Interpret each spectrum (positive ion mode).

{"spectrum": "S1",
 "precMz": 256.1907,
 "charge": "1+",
 "ions": [[256.1907, 100, "C14H26NO3+ precursor"], [238.1802, 19, "C14H24NO2+ (H2O lost)"], [58.0658, 14, "C3H8N+"], [93.0704, 11, "C7H9+"], [107.0859, 9, "C8H11+"], [133.1012, 8, "C10H13+"], [85.0890, 8], [84.0814, 5, "C5H10N+"], [196.1694, 5, "C12H22NO+ (C2H4O2 lost)"], [105.0704, 5, "C8H9+"], [98.0965, 4, "C6H12N+"], [220.1693, 4, "C14H22NO+ (2 H2O lost)"], [218.9116, 4], [210.1124, 4], [95.0496, 4, "C6H7O+"], [95.0859, 3, "C7H11+"], [81.0702, 3, "C6H9+"], [178.0862, 3], [182.0816, 3], [109.1014, 3, "C8H13+"], [196.0976, 3], [238.1077, 3], [151.1112, 3, "C10H15O+"], [121.1011, 3, "C9H13+"], [79.0546, 3, "C6H7+"], [60.0450, 3, "C2H6NO+"], [115.0755, 2, "C6H11O2+"], [67.0550, 2, "C5H7+"], [224.0918, 2], [91.0546, 2, "C7H7+"], [109.0644, 2, "C7H9O+"], [150.0905, 2], [82.0660, 2, "C5H8N+"], [74.0969, 2, "C4H12N+"], [86.0970, 2, "C5H12N+"], [83.0495, 2, "C5H7O+"]]}
Interpretation: The ion is C14H26NO3+. Observed at 3.4 min.

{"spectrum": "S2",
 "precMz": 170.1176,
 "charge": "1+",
 "ions": [[97.1016, 100, "C7H13+ (C2H3NO2 lost)"], [83.0860, 86, "C6H11+ (C3H5NO2 lost)"], [107.0858, 79, "C8H11+ (CH5NO2 lost)"], [125.0962, 78, "C8H13O+ (CH3NO lost)"], [55.0549, 50, "C4H7+"], [124.1122, 43, "C8H14N+ (CH2O2 lost)"], [79.0548, 42, "C6H7+ (C3H9NO2 lost)"], [170.1179, 36, "C9H16NO2+ precursor"], [135.0805, 31, "C9H11O+ (H2O + NH3 lost)"], [67.0549, 28, "C5H7+"], [142.1227, 25], [93.0703, 21, "C7H9+ (C2H7NO2 lost)"], [81.0704, 17, "C6H9+ (C3H7NO2 lost)"], [57.0706, 17], [86.0605, 16, "C4H8NO+ (C5H8O lost)"], [100.1124, 15, "C6H14N+ (C3H2O2 lost)"], [153.0910, 12], [109.1015, 11], [69.0341, 10, "C4H5O+"], [100.0761, 9], [55.0185, 9, "C3H3O+"], [69.0705, 8, "C5H9+"], [152.1070, 6], [111.0807, 5, "C7H11O+ (C2H5NO lost)"], [117.0701, 5], [152.0165, 4], [83.0499, 4, "C5H7O+ (C4H9NO lost)"], [58.0658, 4, "C3H8N+"], [72.0449, 4, "C3H6NO+ (C6H10O lost)"], [82.0656, 4, "C5H8N+ (C4H8O2 lost)"], [91.0547, 4, "C7H7+ (C2H9NO2 lost)"]]}
Interpretation: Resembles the [M+H-H2O]+ spectrum of Azelaic acid (O=C(O)CCCCCCCC(=O)O, m/z 171.1016); the precursor differs by +HN -O. That gives C9H16NO2+. The scaffold is a hypothesis. Observed at 3.3 min.

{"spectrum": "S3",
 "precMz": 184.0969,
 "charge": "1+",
 "ions": [[124.0759, 100, "C7H10NO+ (C2H4O2 lost)"], [184.0967, 39, "C9H14NO3+ precursor"], [138.0913, 27, "C8H12NO+ (CH2O2 lost)"], [166.0860, 21, "C9H12NO2+ (H2O lost)"], [110.0604, 8, "C6H8NO+ (C3H6O2 lost)"], [123.0803, 3], [95.0860, 3], [122.0965, 3]]}
Interpretation: Ion C9H14NO3+, likely [M+H]+ of C9H13NO3; structure open. Observed at 3.2 min.
Ranked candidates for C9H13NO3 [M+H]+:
  CC1(C)OC(=O)C2C(=O)NCCC21 (0.07)
  O=C(O)CC12CCCN1C(=O)CC2 (in silico) (0.04)
  other (0.89)

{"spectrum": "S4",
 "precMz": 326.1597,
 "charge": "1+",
 "ions": [[280.1544, 100, "C15H22NO4+ (CH2O2 lost)"], [80.0500, 47, "C5H6N+"], [326.1607, 39, "C16H24NO6+ precursor"], [95.0860, 28, "C7H11+"], [166.0862, 24, "C9H12NO2+"], [161.0961, 24, "C11H13O+"], [207.1382, 23, "C13H19O2+"], [175.1118, 22, "C12H15O+"], [202.1226, 22, "C13H16NO+"], [133.1013, 21, "C10H13+"], [140.0708, 21, "C7H10NO2+"], [74.0243, 19], [234.1489, 14, "C14H20NO2+ (C2H4O4 lost)"], [262.1435, 14], [220.1332, 14, "C13H18NO2+"], [119.0858, 14, "C9H11+"], [203.1067, 14, "C13H15O2+"], [248.1284, 14, "C14H18NO3+ (C2H6O3 lost)"], [88.0398, 12, "C3H6NO2+"], [147.1168, 12, "C11H15+"], [174.1278, 11, "C12H16N+"], [205.1226, 11, "C13H17O2+"], [74.0970, 10], [145.1013, 10, "C11H13+"], [230.1169, 9], [177.0911, 8, "C11H13O2+"], [157.1014, 8, "C12H13+"], [206.1175, 8, "C12H16NO2+"], [94.0656, 8, "C6H8N+"], [106.0656, 7, "C7H8N+"], [173.0964, 6, "C12H13O+"], [212.0905, 6], [105.0704, 6, "C8H9+"], [179.1066, 6, "C11H15O2+"], [147.0808, 5, "C10H11O+"], [185.0965, 5, "C13H13O+"]]}
Interpretation: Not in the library, but it fragments like 3-Pyrrolidineacetic acid, 2-carboxy-4-[(1Z,3E,5R)-5-carboxy-1-methyl-1,3-hexadien-1-yl]-, (2S,3S,4S)- (CC(=CC=CC(C)C(=O)O)C1CNC(C(=O)O)C1CC(=O)O) offset by +14.0157 = +CH2. Likely C16H23NO6, observed as [M+H]+. Suggests one more CH2 (methylated form or homolog). The formula is firmer than the structure. Observed at 3.3 min.

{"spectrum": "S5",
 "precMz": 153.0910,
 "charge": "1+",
 "ions": [[107.0858, 100, "C8H11+ (CH2O2 lost)"], [125.0962, 85, "C8H13O+ (CO lost)"], [79.0548, 80, "C6H7+ (C3H6O2 lost)"], [153.0910, 56, "C9H13O2+ precursor"], [135.0805, 38, "C9H11O+ (H2O lost)"], [81.0704, 24, "C6H9+ (C3H4O2 lost)"], [93.0704, 20, "C7H9+ (C2H4O2 lost)"], [55.0549, 18, "C4H7+ (C5H6O2 lost)"], [111.0807, 16, "C7H11O+ (C2H2O lost)"], [97.1015, 13, "C7H13+ (C2O2 lost)"], [67.0549, 12, "C5H7+ (C4H6O2 lost)"], [55.0185, 7, "C3H3O+ (C6H10O lost)"], [91.0546, 6, "C7H7+ (C2H6O2 lost)"], [109.0652, 6, "C7H9O+ (C2H4O lost)"], [80.0581, 6], [68.9977, 5, "C3HO2+ (C6H12 lost)"], [117.0703, 5, "C9H9+ (2 H2O lost)"], [69.0704, 4, "C5H9+ (C4H4O2 lost)"], [83.0860, 4, "C6H11+ (C3H2O2 lost)"], [83.0497, 4], [111.0443, 4], [107.0498, 4], [125.0602, 4], [97.0653, 3], [135.0441, 3], [95.0495, 3]]}
Interpretation: The ion is C9H13O2+. Possibly formed in the source. Observed at 3.3 min.

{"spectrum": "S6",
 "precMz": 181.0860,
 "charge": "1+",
 "ions": [[135.0806, 100, "C9H11O+ (CH2O2 lost)"], [181.0854, 53, "C10H13O3+ precursor"], [107.0859, 50, "C8H11+ (C2H2O3 lost)"], [93.0703, 37, "C7H9+ (C3H4O3 lost)"], [121.0650, 36, "C8H9O+ (C2H4O2 lost)"], [121.1015, 30], [163.0740, 23], [139.0757, 23, "C8H11O2+ (C2H2O lost)"], [79.0548, 23, "C6H7+"], [95.0499, 16, "C6H7O+ (C4H6O2 lost)"], [111.0807, 13, "C7H11O+ (C3H2O2 lost)"], [107.0491, 13, "C7H7O+ (C3H6O2 lost)"], [153.0550, 12, "C8H9O3+ (C2H4 lost)"], [109.0654, 12, "C7H9O+ (C3H4O2 lost)"], [153.0907, 11, "C9H13O2+ (CO lost)"], [135.0441, 11, "C8H7O2+ (C2H6O lost)"], [91.0544, 11, "C7H7+ (C3H6O3 lost)"], [83.0496, 9, "C5H7O+ (C5H6O2 lost)"], [135.1169, 9], [123.0802, 9, "C8H11O+ (C2H2O2 lost)"], [111.0443, 9, "C6H7O2+ (C4H6O lost)"], [117.0698, 8, "C9H9+ (CH2O2 + H2O lost)"], [105.0701, 8, "C8H9+ (C2H4O3 lost)"], [125.0596, 8, "C7H9O2+ (C3H4O lost)"], [97.0651, 8, "C6H9O+ (C4H4O2 lost)"], [163.0387, 8], [81.0704, 8, "C6H9+"], [95.0858, 8, "C7H11+ (C3H2O3 lost)"], [69.0340, 8, "C4H5O+"], [67.0547, 7, "C5H7+"], [138.0909, 7], [163.0871, 6], [163.1115, 6], [123.0441, 6, "C7H7O2+ (C3H6O lost)"], [125.0959, 6, "C8H13O+ (C2O2 lost)"], [139.0389, 6, "C7H7O3+ (C3H6 lost)"]]}
Interpretation: The ion is C10H13O3+. Observed at 3.0 min.

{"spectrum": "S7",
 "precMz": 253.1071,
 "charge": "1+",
 "ions": [[161.0959, 100, "C11H13O+ (C2H4O4 lost)"], [207.1018, 100, "C12H15O3+ (CH2O2 lost)"], [147.0805, 75, "C10H11O+"], [189.0909, 74, "C12H13O2+ (CH2O2 + H2O lost)"], [119.0859, 66, "C9H11+"], [165.0912, 64, "C10H13O2+ (C3H4O3 lost)"], [235.0895, 64], [193.0849, 62], [133.1012, 54, "C10H13+"], [105.0703, 49, "C8H9+"], [175.0749, 46, "C11H11O2+ (C2H6O3 lost)"], [123.0804, 40, "C8H11O+"], [151.0755, 39, "C9H11O2+"], [135.0806, 39, "C9H11O+"], [109.0650, 38, "C7H9O+"], [179.1049, 38], [107.0861, 37, "C8H11+"], [145.1010, 36, "C11H13+"], [95.0860, 33, "C7H11+"], [217.0858, 32, "C13H13O3+ (2 H2O lost)"], [121.1014, 32, "C9H13+"], [121.0650, 32, "C8H9O+"], [93.0704, 32, "C7H9+"], [149.0963, 31, "C10H13O+"], [95.0496, 30, "C6H7O+"], [179.0704, 29, "C10H11O3+ (C3H6O2 lost)"], [163.1119, 28, "C11H15O+ (C2H2O4 lost)"], [137.0600, 27, "C8H9O2+"], [161.0603, 27, "C10H9O2+ (C3H8O3 lost)"], [133.0647, 26, "C9H9O+"], [83.0497, 26, "C5H7O+"], [149.0598, 25, "C9H9O2+"], [163.0757, 25, "C10H11O2+ (C3H6O3 lost)"], [91.0547, 25, "C7H7+"], [137.0964, 24, "C9H13O+"], [207.0650, 24, "C11H11O4+ (C2H6O lost)"]]}
Interpretation: The ion is C13H17O5+. Observed at 3.3 min.

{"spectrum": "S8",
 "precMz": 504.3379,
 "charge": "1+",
 "ions": [[89.0602, 100, "C4H9O2+"], [133.0860, 50, "C6H13O3+"], [74.0970, 16], [177.1121, 13, "C8H17O4+"], [87.0448, 7, "C4H7O2+"]]}
Interpretation: Ion C22H50NO11+, likely [M+NH4]+ of C22H46O11; structure open. Class: Organooxygen compounds. Observed at 3.3 min.
Ranked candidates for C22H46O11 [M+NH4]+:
  CCOCCOCCOCCOCCOCCOCCOCCOCCOCCOCCO (0.50)
  CCC(O)COCCOCCOCCOCCOCCOCCOCCOCCOCCO (0.04)
  other (0.46)

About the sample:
Source given for the study: environmental samples
MS platform: Q Exactive HF
Preparation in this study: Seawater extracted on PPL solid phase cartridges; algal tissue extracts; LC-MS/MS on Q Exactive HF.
Water position: Mid_water
Material: seawater dissolved organic matter
Extract: PPL solid phase extraction
Setting: kelp forest site 2
Data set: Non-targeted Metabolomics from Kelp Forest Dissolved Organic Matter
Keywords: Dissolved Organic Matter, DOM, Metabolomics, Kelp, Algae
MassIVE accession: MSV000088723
